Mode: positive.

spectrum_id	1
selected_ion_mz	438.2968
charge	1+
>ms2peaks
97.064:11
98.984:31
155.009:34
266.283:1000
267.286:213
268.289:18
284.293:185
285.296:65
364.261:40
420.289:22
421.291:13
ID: Ion C21H45NO6P+, likely [M+H]+ of C21H44NO6P; structure open. Likely class: Glycerophospholipids. (p = 0.98). RT = 6.9 min.
Fragment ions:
266.283 C18H36N+ (loss of C3H9O6P)

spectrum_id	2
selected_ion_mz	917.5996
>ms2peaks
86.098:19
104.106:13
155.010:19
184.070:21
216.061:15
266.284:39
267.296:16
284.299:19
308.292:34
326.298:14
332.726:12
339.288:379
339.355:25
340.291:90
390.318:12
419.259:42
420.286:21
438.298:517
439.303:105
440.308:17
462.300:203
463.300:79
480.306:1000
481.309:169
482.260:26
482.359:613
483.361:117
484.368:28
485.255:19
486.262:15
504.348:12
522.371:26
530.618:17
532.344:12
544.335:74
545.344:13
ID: No annotation. RT = 6.9 min

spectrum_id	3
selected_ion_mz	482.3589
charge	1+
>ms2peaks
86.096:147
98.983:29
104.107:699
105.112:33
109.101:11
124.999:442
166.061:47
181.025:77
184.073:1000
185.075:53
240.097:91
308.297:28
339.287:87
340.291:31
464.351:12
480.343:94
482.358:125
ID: LPC O-16:0, C24H52NO6P, [M+H]+ (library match). Branching and the place of the chain on the backbone are not determined. Possibly an in-source product of scan 2. RT = 6.9 min.
Fragment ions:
482.358 C24H53NO6P+ (precursor)
184.073 C5H15NO4P+
124.999 C2H6O4P+
104.107 C5H14NO+
98.983 H4O4P+
86.096 C5H12N+

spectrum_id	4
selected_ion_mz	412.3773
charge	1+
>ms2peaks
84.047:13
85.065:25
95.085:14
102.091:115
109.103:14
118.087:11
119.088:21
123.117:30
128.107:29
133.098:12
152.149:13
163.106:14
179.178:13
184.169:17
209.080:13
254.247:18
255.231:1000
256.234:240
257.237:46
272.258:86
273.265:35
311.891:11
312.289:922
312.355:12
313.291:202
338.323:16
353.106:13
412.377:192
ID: Ion C25H50NO3+, likely [M+H]+ of C25H49NO3; structure open. Likely class: Fatty Acyls. (p = 0.92). RT = 7.0 min.
Fragment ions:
412.377 C25H50NO3+ (precursor)
312.289 C19H38NO2+ (loss of C6H12O)
272.258 C16H34NO2+ (loss of C9H16O)
255.231 C16H31O2+ (loss of C9H19NO)
102.091 C5H12NO+
Structure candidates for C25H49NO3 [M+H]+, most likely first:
CCCCCCCCCCCCCC(=O)OCCN1C(C)(C)CC(O)CC1(C)C (in silico) (20%)
none of these (80%)

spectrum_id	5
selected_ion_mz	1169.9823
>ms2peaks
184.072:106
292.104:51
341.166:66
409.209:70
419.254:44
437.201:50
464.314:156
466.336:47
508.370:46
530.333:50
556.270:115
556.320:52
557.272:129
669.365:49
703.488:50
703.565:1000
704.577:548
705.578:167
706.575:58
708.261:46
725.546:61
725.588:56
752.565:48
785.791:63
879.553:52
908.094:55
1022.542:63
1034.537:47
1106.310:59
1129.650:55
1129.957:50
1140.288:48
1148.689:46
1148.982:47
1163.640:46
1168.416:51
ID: Unknown. RT = 7.0 min

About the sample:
Sample origin: Homo sapiens
Instrument: maXis
Extract: ethyl acetate and methanol
Clinical group: cystic fibrosis
Method: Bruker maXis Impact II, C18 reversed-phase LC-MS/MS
Material: sputum
Study: Longitudinal CF Sputum Samples
Keywords: Cystic Fibrosis
